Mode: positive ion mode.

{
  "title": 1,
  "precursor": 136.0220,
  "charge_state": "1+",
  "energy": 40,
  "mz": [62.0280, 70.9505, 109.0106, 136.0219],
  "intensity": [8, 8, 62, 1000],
  "ann": ["", "", "C6H5S+ (loss of HCN)", "precursor"]
}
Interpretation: The ion is C7H6NS+. Observed at 11.0 min.

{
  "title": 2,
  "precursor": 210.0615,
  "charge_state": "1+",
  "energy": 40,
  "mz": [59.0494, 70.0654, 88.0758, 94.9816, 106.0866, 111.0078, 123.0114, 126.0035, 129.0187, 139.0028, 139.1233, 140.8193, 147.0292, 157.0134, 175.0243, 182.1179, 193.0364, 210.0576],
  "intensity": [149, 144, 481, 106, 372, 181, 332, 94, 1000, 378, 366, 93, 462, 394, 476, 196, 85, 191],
  "ann": ["C3H7O+", "", "", "", "", "C5H3O3+ (loss of CH9NO4)", "", "", "C5H5O4+ (loss of CH7NO3)", "", "", "", "C5H7O5+ (loss of CH5NO2)", "C6H5O5+ (loss of 2 H2O + NH3)", "C6H7O6+ (loss of H2O + NH3)", "", "", ""]
}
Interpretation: The ion is C6H12NO7+. Class: Carboxylic acids and derivatives. Observed at 11.0 min.

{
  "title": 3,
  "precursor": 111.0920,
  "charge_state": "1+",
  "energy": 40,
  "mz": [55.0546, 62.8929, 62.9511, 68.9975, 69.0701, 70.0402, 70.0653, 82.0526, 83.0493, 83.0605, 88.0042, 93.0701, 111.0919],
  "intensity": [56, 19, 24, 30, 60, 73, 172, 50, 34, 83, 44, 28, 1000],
  "ann": ["C4H7+ (loss of C2H4N2)", "", "", "", "C5H9+ (loss of CH2N2)", "", "C4H8N+ (loss of C2H3N)", "", "", "C4H7N2+ (loss of C2H4)", "", "", "precursor"]
}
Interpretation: The ion is C6H11N2+. Observed at 11.0 min.

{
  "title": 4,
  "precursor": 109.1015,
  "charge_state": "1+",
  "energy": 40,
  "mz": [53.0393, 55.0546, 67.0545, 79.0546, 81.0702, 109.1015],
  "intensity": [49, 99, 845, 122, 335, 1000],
  "ann": ["C4H5+ (loss of C4H8)", "C4H7+ (loss of C4H6)", "C5H7+ (loss of C3H6)", "C6H7+ (loss of C2H6)", "C6H9+ (loss of C2H4)", "precursor"]
}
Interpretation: The ion is C8H13+. Observed at 11.0 min.

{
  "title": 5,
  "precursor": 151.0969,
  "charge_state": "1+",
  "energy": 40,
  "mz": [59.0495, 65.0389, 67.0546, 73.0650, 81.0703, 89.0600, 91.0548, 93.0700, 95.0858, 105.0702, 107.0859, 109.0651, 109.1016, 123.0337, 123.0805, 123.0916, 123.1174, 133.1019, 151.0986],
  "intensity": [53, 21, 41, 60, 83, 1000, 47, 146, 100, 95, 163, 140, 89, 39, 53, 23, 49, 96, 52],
  "ann": ["C3H7O+ (loss of C3H8O3)", "", "C5H7+ (loss of CH8O4)", "C4H9O+ (loss of C2H6O3)", "", "C4H9O2+ (loss of C2H6O2)", "", "", "", "", "", "", "", "", "", "", "", "", "precursor"]
}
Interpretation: C6H15O4+; most likely C6H14O4 as [M+H]+. No structure assigned. Class: Organooxygen compounds. Observed at 11.0 min.
Possible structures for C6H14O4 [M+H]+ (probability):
- Triethylene glycol, OCCOCCOCCO (0.52)
- something else (0.48)

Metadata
Instrument: Thermo Q Exactive HF-X Orbitrap
Study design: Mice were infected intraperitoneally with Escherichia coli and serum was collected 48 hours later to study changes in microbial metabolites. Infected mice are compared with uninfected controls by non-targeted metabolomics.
Sample: method: positive ion data-dependent MS/MS; run type: pooled QC; chromatography: HILIC; SeQuant ZIC- pHILIC (150 x 2.1mm,5um); material: Blood (serum)
Title: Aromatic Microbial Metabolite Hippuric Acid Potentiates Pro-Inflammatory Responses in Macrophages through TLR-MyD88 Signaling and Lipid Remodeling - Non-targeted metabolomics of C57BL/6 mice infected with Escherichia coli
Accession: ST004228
